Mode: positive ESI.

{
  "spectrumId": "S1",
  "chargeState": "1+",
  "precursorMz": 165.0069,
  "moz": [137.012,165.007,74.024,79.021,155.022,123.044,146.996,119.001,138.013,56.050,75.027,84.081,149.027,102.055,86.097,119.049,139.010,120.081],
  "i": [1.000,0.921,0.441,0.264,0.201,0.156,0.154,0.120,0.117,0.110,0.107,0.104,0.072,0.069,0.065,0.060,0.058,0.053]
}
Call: Composition C5H6KN2O2+; not identified further. Possibly formed in the source. Retention time: 17 s.
Fragment ions: 165.007 precursor; 146.996 C5H4KN2O+ (loss of H2O); 137.012 C4H6KN2O+ (loss of CO); 119.001 C4H4KN2+ (loss of CH2O2); 74.024 C2H4NO2+ (loss of C3H2KN); 56.050 C3H6N+

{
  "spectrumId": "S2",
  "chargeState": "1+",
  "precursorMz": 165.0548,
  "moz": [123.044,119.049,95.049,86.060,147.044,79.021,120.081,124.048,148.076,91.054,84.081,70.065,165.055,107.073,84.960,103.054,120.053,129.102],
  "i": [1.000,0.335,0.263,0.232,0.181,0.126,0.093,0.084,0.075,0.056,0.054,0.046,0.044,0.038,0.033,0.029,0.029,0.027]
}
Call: Composition C9H9O3+; not identified further. Retention time: 22 s.
Fragment ions: 165.055 precursor; 147.044 C9H7O2+ (loss of H2O); 123.044 C7H7O2+ (loss of C2H2O); 119.049 C8H7O+ (loss of CH2O2); 95.049 C6H7O+ (loss of C3H2O2); 91.054 C7H7+ (loss of C2H2O3)

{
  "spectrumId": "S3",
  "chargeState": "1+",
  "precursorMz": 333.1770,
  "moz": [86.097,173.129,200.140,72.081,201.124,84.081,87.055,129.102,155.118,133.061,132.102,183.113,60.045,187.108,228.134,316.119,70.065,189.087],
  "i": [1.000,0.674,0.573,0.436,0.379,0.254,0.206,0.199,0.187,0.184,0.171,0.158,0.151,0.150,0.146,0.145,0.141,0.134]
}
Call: Ion C13H25N4O6+, likely [M+H]+ of C13H24N4O6; structure open. Retention time: 24 s.
Fragment ions: 228.134 C10H18N3O3+; 201.124 C9H17N2O3+; 200.140 C9H18N3O2+; 189.087 C7H13N2O4+; 187.108 C8H15N2O3+; 183.113 C9H15N2O2+; 173.129 C8H17N2O2+; 155.118 C8H15N2O+; 133.061 C4H9N2O3+; 132.102 C6H14NO2+; 129.102 C6H13N2O+; 87.055 C3H7N2O+; 86.097 C5H12N+; 84.081 C5H10N+; 72.081 C4H10N+; 70.065 C4H8N+; 60.045 C2H6NO+

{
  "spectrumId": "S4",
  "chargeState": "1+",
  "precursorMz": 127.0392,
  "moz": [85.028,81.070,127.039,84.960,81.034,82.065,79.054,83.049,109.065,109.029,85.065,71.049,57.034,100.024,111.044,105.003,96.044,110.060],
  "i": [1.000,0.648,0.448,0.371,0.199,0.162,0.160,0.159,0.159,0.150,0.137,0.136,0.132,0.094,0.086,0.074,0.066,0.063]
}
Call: Composition C6H7O3+; not identified further. Retention time: 37 s.
Fragment ions: 127.039 precursor; 109.029 C6H5O2+ (loss of H2O); 85.028 C4H5O2+ (loss of C2H2O); 83.049 C5H7O+ (loss of CO2); 81.034 C5H5O+ (loss of CH2O2); 71.049 C4H7O+ (loss of C2O2); 57.034 C3H5O+ (loss of C3H2O2)

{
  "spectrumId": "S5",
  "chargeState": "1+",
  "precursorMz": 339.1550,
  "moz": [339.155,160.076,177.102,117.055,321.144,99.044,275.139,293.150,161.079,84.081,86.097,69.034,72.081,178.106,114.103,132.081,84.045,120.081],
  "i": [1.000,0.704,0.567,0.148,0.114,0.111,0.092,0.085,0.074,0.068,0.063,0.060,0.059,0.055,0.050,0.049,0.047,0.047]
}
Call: Ion C16H23N2O6+, likely [M+H]+ of C16H22N2O6; structure open. Class: Indoles and derivatives. Retention time: 41 s.
Fragment ions: 339.155 precursor; 321.144 C16H21N2O5+ (loss of H2O); 293.150 C15H21N2O4+ (loss of CH2O2); 275.139 C15H19N2O3+ (loss of CH2O2 + H2O); 177.102 C10H13N2O+; 160.076 C10H10NO+; 132.081 C9H10N+; 120.081 C8H10N+; 117.055 C5H9O3+; 99.044 C5H7O2+; 86.097 C5H12N+; 84.081 C5H10N+; 84.045 C4H6NO+; 72.081 C4H10N+; 69.034 C4H5O+

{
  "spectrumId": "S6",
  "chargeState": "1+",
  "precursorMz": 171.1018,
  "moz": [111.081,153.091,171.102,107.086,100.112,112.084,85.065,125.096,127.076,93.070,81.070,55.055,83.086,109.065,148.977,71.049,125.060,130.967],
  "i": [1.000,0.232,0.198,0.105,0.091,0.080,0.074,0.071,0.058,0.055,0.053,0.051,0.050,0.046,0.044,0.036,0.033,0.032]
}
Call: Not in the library, but it fragments like 6-[(2Z)-pent-2-en-1-yl]oxan-2-one (CCC=CCC1CCCC(=O)O1) offset by +1.9793 = +O -CH2. That gives C9H14O3 ([M+H]+). The formula is firmer than the structure. Retention time: 42 s.
Fragment ions: 171.102 precursor; 153.091 C9H13O2+ (loss of H2O); 127.076 C7H11O2+ (loss of C2H4O); 125.096 C8H13O+ (loss of CH2O2); 125.060 C7H9O2+ (loss of C2H6O); 111.081 C7H11O+ (loss of C2H4O2); 109.065 C7H9O+ (loss of C2H6O2); 107.086 C8H11+ (loss of CH2O2 + H2O); 93.070 C7H9+ (loss of C2H6O3); 85.065 C5H9O+ (loss of C4H6O2); 83.086 C6H11+ (loss of C3H4O3); 81.070 C6H9+ (loss of C3H6O3); 71.049 C4H7O+; 55.055 C4H7+

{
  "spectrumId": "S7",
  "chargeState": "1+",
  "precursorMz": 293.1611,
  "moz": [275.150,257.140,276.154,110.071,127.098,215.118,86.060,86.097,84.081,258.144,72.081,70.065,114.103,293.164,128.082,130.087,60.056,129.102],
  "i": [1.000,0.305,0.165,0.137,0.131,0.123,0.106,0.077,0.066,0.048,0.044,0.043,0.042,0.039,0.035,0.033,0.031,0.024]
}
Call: Ion C14H21N4O3+; neutral C14H20N4O3, RDBE 7; structure open. Retention time: 44 s.
Fragment ions: 293.164 precursor; 275.150 C14H19N4O2+ (loss of H2O); 257.140 C14H17N4O+ (loss of 2 H2O); 215.118 C13H15N2O+ (loss of CH6N2O2); 127.098 C5H11N4+; 114.103 C5H12N3+; 110.071 C5H8N3+; 86.097 C5H12N+; 86.060 C4H8NO+; 84.081 C5H10N+; 72.081 C4H10N+; 70.065 C4H8N+

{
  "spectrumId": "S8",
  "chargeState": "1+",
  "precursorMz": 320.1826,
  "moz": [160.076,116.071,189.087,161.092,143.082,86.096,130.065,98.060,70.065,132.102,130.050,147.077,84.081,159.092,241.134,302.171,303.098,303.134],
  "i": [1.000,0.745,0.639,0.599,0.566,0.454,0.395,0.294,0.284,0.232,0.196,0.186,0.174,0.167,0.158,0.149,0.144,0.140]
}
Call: Ion C13H26N3O6+, likely [M+H]+ of C13H25N3O6; structure open. Retention time: 46 s.
Ranked candidates for C13H25N3O6 [M+H]+: Ser-Thr-Ile, CCC(C)C(NC(=O)C(NC(=O)C(N)CO)C(C)O)C(=O)O: 0.11; Ser-Thr-Leu, CC(C)CC(NC(=O)C(NC(=O)C(N)CO)C(C)O)C(=O)O: 0.09; something else: 0.80
Fragment ions: 302.171 C13H24N3O5+ (loss of H2O); 189.087 C7H13N2O4+; 161.092 C6H13N2O3+; 160.076 C10H10NO+; 159.092 C10H11N2+; 147.077 C5H11N2O3+; 143.082 C6H11N2O2+; 132.102 C6H14NO2+; 130.065 C9H8N+; 130.050 C5H8NO3+; 116.071 C5H10NO2+; 98.060 C5H8NO+; 86.096 C5H12N+; 84.081 C5H10N+; 70.065 C4H8N+

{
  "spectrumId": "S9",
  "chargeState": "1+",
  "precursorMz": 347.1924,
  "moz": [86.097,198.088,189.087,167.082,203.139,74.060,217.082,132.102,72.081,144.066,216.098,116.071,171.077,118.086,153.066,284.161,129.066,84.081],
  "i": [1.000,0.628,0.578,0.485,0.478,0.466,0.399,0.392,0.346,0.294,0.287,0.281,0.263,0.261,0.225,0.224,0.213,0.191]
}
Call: Ion C14H27N4O6+, likely [M+H]+ of C14H26N4O6; structure open. Retention time: 50 s.
Fragment ions: 284.161 C13H22N3O4+ (loss of CH5NO2); 217.082 C8H13N2O5+; 216.098 C8H14N3O4+; 203.139 C9H19N2O3+; 198.088 C8H12N3O3+; 189.087 C7H13N2O4+; 171.077 C7H11N2O3+; 167.082 C8H11N2O2+; 153.066 C7H9N2O2+; 144.066 C6H10NO3+; 132.102 C6H14NO2+; 129.066 C5H9N2O2+; 118.086 C5H12NO2+; 116.071 C5H10NO2+; 86.097 C5H12N+; 84.081 C5H10N+; 74.060 C3H8NO+; 72.081 C4H10N+

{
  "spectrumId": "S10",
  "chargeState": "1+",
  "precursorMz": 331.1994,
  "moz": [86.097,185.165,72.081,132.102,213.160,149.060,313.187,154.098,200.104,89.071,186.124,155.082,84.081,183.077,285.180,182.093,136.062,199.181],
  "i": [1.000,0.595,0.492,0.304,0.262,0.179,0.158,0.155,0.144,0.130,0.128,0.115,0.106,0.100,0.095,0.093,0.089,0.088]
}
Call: Ion C14H27N4O5+, likely [M+H]+ of C14H26N4O5; structure open. Retention time: 52 s.
Ranked candidates for C14H26N4O5 [M+H]+: Gln-Ala-Ile, CCC(C)C(NC(=O)C(C)NC(=O)C(N)CCC(N)=O)C(=O)O: 0.06; Gln-Ala-Leu, CC(C)CC(NC(=O)C(C)NC(=O)C(N)CCC(N)=O)C(=O)O: 0.05; something else: 0.89
Fragment ions: 313.187 C14H25N4O4+ (loss of H2O); 213.160 C11H21N2O2+; 200.104 C8H14N3O3+; 199.181 C11H23N2O+; 186.124 C8H16N3O2+; 185.165 C10H21N2O+; 183.077 C8H11N2O3+; 182.093 C8H12N3O2+; 155.082 C7H11N2O2+; 154.098 C7H12N3O+; 149.060 C9H9O2+; 132.102 C6H14NO2+; 89.071 C3H9N2O+; 86.097 C5H12N+; 84.081 C5H10N+; 72.081 C4H10N+

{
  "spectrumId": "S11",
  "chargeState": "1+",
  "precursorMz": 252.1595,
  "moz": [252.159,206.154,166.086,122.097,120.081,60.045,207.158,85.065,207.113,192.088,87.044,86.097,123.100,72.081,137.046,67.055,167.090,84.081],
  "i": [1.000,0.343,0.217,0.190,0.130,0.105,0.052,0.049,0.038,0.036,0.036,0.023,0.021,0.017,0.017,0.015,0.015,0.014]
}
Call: Composition C14H22NO3+; not identified further. Retention time: 52 s.
Fragment ions: 252.159 precursor; 206.154 C13H20NO+ (loss of CH2O2); 166.086 C9H12NO2+ (loss of C5H10O); 122.097 C8H12N+; 120.081 C8H10N+; 87.044 C4H7O2+; 86.097 C5H12N+; 85.065 C5H9O+; 84.081 C5H10N+; 72.081 C4H10N+; 67.055 C5H7+; 60.045 C2H6NO+

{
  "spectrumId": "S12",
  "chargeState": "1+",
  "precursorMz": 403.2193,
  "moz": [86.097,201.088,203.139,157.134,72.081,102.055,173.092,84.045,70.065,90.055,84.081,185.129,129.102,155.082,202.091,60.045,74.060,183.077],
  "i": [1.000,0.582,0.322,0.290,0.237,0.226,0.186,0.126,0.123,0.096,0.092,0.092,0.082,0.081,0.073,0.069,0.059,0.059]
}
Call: Ion C17H31N4O7+, likely [M+H]+ of C17H30N4O7; structure open. Retention time: 54 s.
Fragment ions: 203.139 C9H19N2O3+; 201.088 C8H13N2O4+; 185.129 C9H17N2O2+; 183.077 C8H11N2O3+; 173.092 C7H13N2O3+; 157.134 C8H17N2O+; 155.082 C7H11N2O2+; 129.102 C6H13N2O+; 102.055 C4H8NO2+; 90.055 C3H8NO2+; 86.097 C5H12N+; 84.081 C5H10N+; 84.045 C4H6NO+; 74.060 C3H8NO+; 72.081 C4H10N+; 70.065 C4H8N+; 60.045 C2H6NO+

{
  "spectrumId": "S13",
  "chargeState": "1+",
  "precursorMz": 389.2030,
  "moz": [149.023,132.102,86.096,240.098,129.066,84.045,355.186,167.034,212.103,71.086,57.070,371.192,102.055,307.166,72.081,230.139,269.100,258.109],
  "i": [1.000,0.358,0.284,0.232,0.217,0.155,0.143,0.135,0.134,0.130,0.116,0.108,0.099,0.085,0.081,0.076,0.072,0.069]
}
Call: Ion C16H29N4O7+, likely [M+H]+ of C16H28N4O7; structure open. Retention time: 59 s.
Ranked candidates for C16H28N4O7 [M+H]+: Glu-Gln-Leu, CC(C)CC(NC(=O)C(CCC(N)=O)NC(=O)C(N)CCC(=O)O)C(=O)O: 0.18; Gln-Glu-Leu, CC(C)CC(NC(=O)C(CCC(=O)O)NC(=O)C(N)CCC(N)=O)C(=O)O: 0.06; Glu-Gln-Ile, CCC(C)C(NC(=O)C(CCC(N)=O)NC(=O)C(N)CCC(=O)O)C(=O)O: 0.04; something else: 0.72
Fragment ions: 371.192 C16H27N4O6+ (loss of H2O); 258.109 C10H16N3O5+; 240.098 C10H14N3O4+; 230.139 C11H20NO4+; 212.103 C9H14N3O3+; 167.034 C8H7O4+; 149.023 C8H5O3+; 132.102 C6H14NO2+; 129.066 C5H9N2O2+; 102.055 C4H8NO2+; 86.096 C5H12N+; 84.045 C4H6NO+; 72.081 C4H10N+; 71.086 C5H11+; 57.070 C4H9+

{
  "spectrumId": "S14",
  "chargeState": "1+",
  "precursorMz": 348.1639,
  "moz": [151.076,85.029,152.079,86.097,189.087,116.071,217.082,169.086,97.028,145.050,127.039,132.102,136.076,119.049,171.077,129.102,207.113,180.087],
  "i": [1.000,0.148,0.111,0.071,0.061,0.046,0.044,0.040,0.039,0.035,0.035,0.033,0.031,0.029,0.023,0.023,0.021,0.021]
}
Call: Composition C15H26NO8+; not identified further. Retention time: 61 s.
Fragment ions: 169.086 C9H13O3+; 151.076 C9H11O2+; 85.029 C4H5O2+

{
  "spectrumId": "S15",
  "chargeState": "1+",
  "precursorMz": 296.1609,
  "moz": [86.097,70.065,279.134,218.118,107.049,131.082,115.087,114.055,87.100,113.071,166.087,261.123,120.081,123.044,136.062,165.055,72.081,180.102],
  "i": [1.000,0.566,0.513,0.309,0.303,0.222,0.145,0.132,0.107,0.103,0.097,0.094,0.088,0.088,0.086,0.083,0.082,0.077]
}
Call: Composition C14H22N3O4+; not identified further. Retention time: 76 s.
Fragment ions: 279.134 C14H19N2O4+ (loss of NH3); 261.123 C14H17N2O3+ (loss of H2O + NH3); 218.118 C13H16NO2+ (loss of CH6N2O2); 180.102 C10H14NO2+; 166.087 C9H12NO2+; 165.055 C9H9O3+; 131.082 C5H11N2O2+; 123.044 C7H7O2+; 120.081 C8H10N+; 115.087 C5H11N2O+; 114.055 C5H8NO2+; 113.071 C5H9N2O+; 107.049 C7H7O+; 86.097 C5H12N+; 72.081 C4H10N+; 70.065 C4H8N+

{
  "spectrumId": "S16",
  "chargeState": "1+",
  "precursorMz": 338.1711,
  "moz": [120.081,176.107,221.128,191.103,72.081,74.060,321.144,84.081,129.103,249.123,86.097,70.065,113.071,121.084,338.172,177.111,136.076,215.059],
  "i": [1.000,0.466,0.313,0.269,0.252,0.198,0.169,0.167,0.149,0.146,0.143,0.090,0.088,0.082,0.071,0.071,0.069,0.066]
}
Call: Ion C16H24N3O5+, likely [M+H]+ of C16H23N3O5; structure open. Retention time: 78 s.
Fragment ions: 338.172 precursor; 321.144 C16H21N2O5+ (loss of NH3); 249.123 C13H17N2O3+ (loss of C3H7NO2); 221.128 C12H17N2O2+; 191.103 C7H15N2O4+; 176.107 C11H14NO+; 136.076 C8H10NO+; 129.103 C6H13N2O+; 120.081 C8H10N+; 113.071 C5H9N2O+; 86.097 C5H12N+; 84.081 C5H10N+; 74.060 C3H8NO+; 72.081 C4H10N+; 70.065 C4H8N+

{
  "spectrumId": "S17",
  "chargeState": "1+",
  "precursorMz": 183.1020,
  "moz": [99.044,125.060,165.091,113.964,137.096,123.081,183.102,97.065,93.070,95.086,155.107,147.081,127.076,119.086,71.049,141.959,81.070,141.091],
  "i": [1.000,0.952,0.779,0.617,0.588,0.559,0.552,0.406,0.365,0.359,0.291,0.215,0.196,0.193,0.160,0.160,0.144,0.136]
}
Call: Composition C10H15O3+; not identified further. Retention time: 102 s.
Fragment ions: 183.102 precursor; 165.091 C10H13O2+ (loss of H2O); 155.107 C9H15O2+ (loss of CO); 147.081 C10H11O+ (loss of 2 H2O); 141.091 C8H13O2+ (loss of C2H2O); 137.096 C9H13O+ (loss of CH2O2); 127.076 C7H11O2+ (loss of C3H4O); 125.060 C7H9O2+ (loss of C3H6O); 123.081 C8H11O+ (loss of C2H4O2); 119.086 C9H11+ (loss of CH2O2 + H2O); 99.044 C5H7O2+ (loss of C5H8O); 97.065 C6H9O+ (loss of C4H6O2); 95.086 C7H11+ (loss of C3H4O3); 93.070 C7H9+ (loss of C3H6O3); 81.070 C6H9+; 71.049 C4H7O+

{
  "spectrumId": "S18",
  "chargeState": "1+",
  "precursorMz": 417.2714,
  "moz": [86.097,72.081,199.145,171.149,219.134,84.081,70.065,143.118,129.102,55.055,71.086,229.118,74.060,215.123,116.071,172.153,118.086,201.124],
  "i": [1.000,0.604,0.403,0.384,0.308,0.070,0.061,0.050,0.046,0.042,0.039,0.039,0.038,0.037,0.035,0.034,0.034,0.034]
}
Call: Ion C19H37N4O6+, likely [M+H]+ of C19H36N4O6; structure open. Retention time: 113 s.
Ranked candidates for C19H36N4O6 [M+H]+: CCC(C)C(NC(=O)C(NC(=O)C(N)C(C)C)C(C)C)C(=O)NC(CO)C(=O)O (in silico): 0.08; CC(C)CC(NC(=O)C(NC(=O)C(N)C(C)C)C(C)C)C(=O)NC(CO)C(=O)O (in silico): 0.03; something else: 0.89
Fragment ions: 219.134 C9H19N2O4+; 199.145 C10H19N2O2+; 171.149 C9H19N2O+; 143.118 C7H15N2O+; 129.102 C6H13N2O+; 86.097 C5H12N+; 84.081 C5H10N+; 72.081 C4H10N+; 70.065 C4H8N+; 55.055 C4H7+

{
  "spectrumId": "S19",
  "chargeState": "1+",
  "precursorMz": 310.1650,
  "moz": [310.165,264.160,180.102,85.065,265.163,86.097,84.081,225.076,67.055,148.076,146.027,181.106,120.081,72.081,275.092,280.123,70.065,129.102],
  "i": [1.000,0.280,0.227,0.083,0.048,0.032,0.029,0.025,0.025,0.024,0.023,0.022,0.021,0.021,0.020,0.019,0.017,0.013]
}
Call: Best ion formula, uncertain: C16H24NO5+. Retention time: 123 s.
Fragment ions: 310.165 precursor; 264.160 C15H22NO3+ (loss of CH2O2); 225.076 C11H13O5+ (loss of C5H11N); 180.102 C10H14NO2+; 148.076 C9H10NO+; 120.081 C8H10N+; 86.097 C5H12N+; 85.065 C5H9O+; 84.081 C5H10N+; 72.081 C4H10N+; 70.065 C4H8N+; 67.055 C5H7+

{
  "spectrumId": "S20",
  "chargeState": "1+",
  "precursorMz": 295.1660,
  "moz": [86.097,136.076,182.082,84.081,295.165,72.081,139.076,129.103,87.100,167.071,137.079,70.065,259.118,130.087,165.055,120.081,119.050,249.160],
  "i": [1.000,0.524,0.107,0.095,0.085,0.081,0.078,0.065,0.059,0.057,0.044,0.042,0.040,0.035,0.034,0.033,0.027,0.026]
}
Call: [M+H]+ of C15H22N2O4: H-Leu-Tyr-OH, CC(C)CC(N)C(=O)NC(Cc1ccc(O)cc1)C(=O)O, or an isomer much like it. Class: Carboxylic acids and derivatives. Retention time: 129 s.
Ranked candidates for C15H22N2O4 [M+H]+: H-Leu-Tyr-OH, CC(C)CC(N)C(=O)NC(Cc1ccc(O)cc1)C(=O)O: 0.27; Ile-Tyr, CCC(C)C(N)C(=O)NC(Cc1ccc(O)cc1)C(=O)O: 0.07; something else: 0.66
Fragment ions: 295.165 precursor; 182.082 C9H12NO3+; 167.071 C9H11O3+; 139.076 C8H11O2+; 136.076 C8H10NO+; 129.103 C6H13N2O+; 86.097 C5H12N+; 84.081 C5H10N+; 72.081 C4H10N+; 70.065 C4H8N+

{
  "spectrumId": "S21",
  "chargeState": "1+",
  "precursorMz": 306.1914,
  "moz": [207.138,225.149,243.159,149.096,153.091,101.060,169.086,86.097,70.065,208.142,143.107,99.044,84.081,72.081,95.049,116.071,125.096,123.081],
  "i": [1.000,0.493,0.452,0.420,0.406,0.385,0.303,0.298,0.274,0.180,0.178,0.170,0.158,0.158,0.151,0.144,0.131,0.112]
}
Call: Composition C14H28NO6+; not identified further. Retention time: 145 s.
Fragment ions: 243.159 C13H23O4+ (loss of CH5NO2); 225.149 C13H21O3+ (loss of CH7NO3); 207.138 C13H19O2+ (loss of CH9NO4); 153.091 C9H13O2+; 149.096 C10H13O+; 143.107 C8H15O2+; 125.096 C8H13O+; 123.081 C8H11O+; 101.060 C5H9O2+; 99.044 C5H7O2+; 95.049 C6H7O+

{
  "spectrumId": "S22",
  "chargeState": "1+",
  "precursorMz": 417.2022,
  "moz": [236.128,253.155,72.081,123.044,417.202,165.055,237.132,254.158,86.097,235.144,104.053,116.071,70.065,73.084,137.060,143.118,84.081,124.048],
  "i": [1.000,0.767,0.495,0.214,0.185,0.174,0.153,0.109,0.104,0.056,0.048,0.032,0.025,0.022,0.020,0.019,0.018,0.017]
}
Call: Ion C22H29N2O6+, likely [M+H]+ of C22H28N2O6; structure open. Retention time: 158 s.
Ranked candidates for C22H28N2O6 [M+H]+: O=C(CCc1ccc(O)c(O)c1)NCCCCNC(=O)CCc1ccc(O)c(O)c1 (in silico): 0.20; O=C(CCc1ccc(O)cc1O)NCCCCNC(=O)CCc1ccc(O)cc1O: 0.04; something else: 0.76
Fragment ions: 417.202 precursor; 253.155 C13H21N2O3+; 236.128 C13H18NO3+; 235.144 C13H19N2O2+; 165.055 C9H9O3+; 123.044 C7H7O2+; 86.097 C5H12N+; 72.081 C4H10N+

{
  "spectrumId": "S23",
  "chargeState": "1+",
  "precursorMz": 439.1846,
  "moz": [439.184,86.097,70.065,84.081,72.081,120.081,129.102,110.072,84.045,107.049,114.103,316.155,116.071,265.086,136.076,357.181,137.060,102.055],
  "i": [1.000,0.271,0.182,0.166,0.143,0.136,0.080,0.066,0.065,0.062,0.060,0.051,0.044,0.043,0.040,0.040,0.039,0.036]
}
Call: Ion C22H28N2NaO6+, likely [M+Na]+ of C22H28N2O6; structure open. Class: Phenols. Another ion of the same compound would help confirm this. Retention time: 159 s.
Fragment ions: 439.184 precursor; 357.181 C20H25N2O4+ (loss of C2H3NaO2); 316.155 C18H22NO4+; 265.086 C17H13O3+; 137.060 C8H9O2+; 136.076 C8H10NO+; 129.102 C6H13N2O+; 120.081 C8H10N+; 116.071 C5H10NO2+; 107.049 C7H7O+; 102.055 C4H8NO2+; 86.097 C5H12N+; 84.081 C5H10N+; 84.045 C4H6NO+; 72.081 C4H10N+; 70.065 C4H8N+

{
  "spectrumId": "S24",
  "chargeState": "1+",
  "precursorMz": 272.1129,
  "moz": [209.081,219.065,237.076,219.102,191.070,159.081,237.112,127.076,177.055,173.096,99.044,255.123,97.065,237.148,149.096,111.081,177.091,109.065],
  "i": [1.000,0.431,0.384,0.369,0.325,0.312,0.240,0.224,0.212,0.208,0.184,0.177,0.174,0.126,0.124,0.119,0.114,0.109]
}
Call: Ion C12H18NO6+, likely [M+NH4]+ of C12H14O6; structure open. Retention time: 160 s.
Fragment ions: 237.076 C12H13O5+ (loss of H2O + NH3); 219.065 C12H11O4+ (loss of 2 H2O + NH3); 209.081 C11H13O4+ (loss of CH5NO2); 191.070 C11H11O3+ (loss of CH7NO3); 177.091 C11H13O2+ (loss of CH5NO4); 177.055 C10H9O3+ (loss of C2H9NO3); 159.081 C11H11O+; 149.096 C10H13O+; 127.076 C7H11O2+; 111.081 C7H11O+; 109.065 C7H9O+; 99.044 C5H7O2+; 97.065 C6H9O+

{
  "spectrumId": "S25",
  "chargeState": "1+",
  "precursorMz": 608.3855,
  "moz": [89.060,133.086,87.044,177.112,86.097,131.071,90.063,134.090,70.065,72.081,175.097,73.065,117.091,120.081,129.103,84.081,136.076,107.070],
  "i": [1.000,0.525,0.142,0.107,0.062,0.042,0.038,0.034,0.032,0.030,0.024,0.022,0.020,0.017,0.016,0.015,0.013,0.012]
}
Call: Composition C26H58NO14+; not identified further. Retention time: 168 s.
Fragment ions: 177.112 C8H17O4+; 133.086 C6H13O3+; 131.071 C6H11O3+; 89.060 C4H9O2+; 87.044 C4H7O2+

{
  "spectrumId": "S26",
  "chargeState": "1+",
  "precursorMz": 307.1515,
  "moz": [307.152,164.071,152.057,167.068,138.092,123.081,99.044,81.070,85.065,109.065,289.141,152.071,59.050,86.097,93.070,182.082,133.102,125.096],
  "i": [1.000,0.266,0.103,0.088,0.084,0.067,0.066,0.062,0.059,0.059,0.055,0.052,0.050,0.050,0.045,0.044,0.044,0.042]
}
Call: Best formula C13H18N6O3 as [M+H]+; not identified further. Retention time: 168 s.
Fragment ions: 307.152 precursor; 289.141 C13H17N6O2+ (loss of H2O); 182.082 C9H12NO3+; 164.071 C9H10NO2+; 152.071 C8H10NO2+; 152.057 C5H6N5O+; 138.092 C8H12NO+; 125.096 C8H13O+; 123.081 C8H11O+; 109.065 C7H9O+; 99.044 C5H7O2+; 93.070 C7H9+; 86.097 C5H12N+; 85.065 C5H9O+; 81.070 C6H9+; 59.050 C3H7O+

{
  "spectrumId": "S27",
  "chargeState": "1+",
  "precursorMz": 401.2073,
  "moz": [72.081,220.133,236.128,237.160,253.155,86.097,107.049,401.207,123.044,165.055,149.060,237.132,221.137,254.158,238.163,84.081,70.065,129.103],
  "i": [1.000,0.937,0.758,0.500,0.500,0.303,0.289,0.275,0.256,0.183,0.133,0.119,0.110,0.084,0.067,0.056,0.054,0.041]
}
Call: Ion C22H29N2O5+, likely [M+H]+ of C22H28N2O5; structure open. Retention time: 169 s.
Ranked candidates for C22H28N2O5 [M+H]+: O=C(CCc1ccc(O)cc1)NCCCCNC(=O)CCc1ccc(O)c(O)c1 (in silico): 0.21; something else: 0.79
Fragment ions: 401.207 precursor; 253.155 C13H21N2O3+; 237.160 C13H21N2O2+; 236.128 C13H18NO3+; 220.133 C13H18NO2+; 165.055 C9H9O3+; 149.060 C9H9O2+; 129.103 C6H13N2O+; 123.044 C7H7O2+; 107.049 C7H7O+; 86.097 C5H12N+; 84.081 C5H10N+; 72.081 C4H10N+; 70.065 C4H8N+

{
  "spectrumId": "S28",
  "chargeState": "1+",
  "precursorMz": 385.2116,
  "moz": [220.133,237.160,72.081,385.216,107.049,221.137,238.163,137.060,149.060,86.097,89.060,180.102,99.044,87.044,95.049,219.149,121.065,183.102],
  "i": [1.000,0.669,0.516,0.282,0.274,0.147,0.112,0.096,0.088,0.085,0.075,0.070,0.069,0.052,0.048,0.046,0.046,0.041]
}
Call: Composition C22H29N2O4+; not identified further. Retention time: 180 s.
Fragment ions: 385.216 precursor; 237.160 C13H21N2O2+; 220.133 C13H18NO2+; 219.149 C13H19N2O+; 183.102 C10H15O3+; 180.102 C10H14NO2+; 149.060 C9H9O2+; 137.060 C8H9O2+; 121.065 C8H9O+; 107.049 C7H7O+; 99.044 C5H7O2+; 95.049 C6H7O+; 87.044 C4H7O2+; 86.097 C5H12N+; 72.081 C4H10N+

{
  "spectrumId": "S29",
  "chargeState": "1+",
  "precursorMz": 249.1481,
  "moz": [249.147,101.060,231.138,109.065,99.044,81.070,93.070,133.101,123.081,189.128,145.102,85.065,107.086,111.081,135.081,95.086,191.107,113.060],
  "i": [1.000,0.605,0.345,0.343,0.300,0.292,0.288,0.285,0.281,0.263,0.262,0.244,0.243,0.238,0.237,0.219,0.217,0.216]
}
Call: Composition C15H21O3+; not identified further. Retention time: 184 s.
Fragment ions: 249.147 precursor; 231.138 C15H19O2+ (loss of H2O); 191.107 C12H15O2+ (loss of C3H6O); 189.128 C13H17O+ (loss of C2H4O2); 145.102 C11H13+; 135.081 C9H11O+; 133.101 C10H13+; 123.081 C8H11O+; 113.060 C6H9O2+; 111.081 C7H11O+; 109.065 C7H9O+; 107.086 C8H11+; 101.060 C5H9O2+; 99.044 C5H7O2+; 95.086 C7H11+; 93.070 C7H9+; 85.065 C5H9O+; 81.070 C6H9+
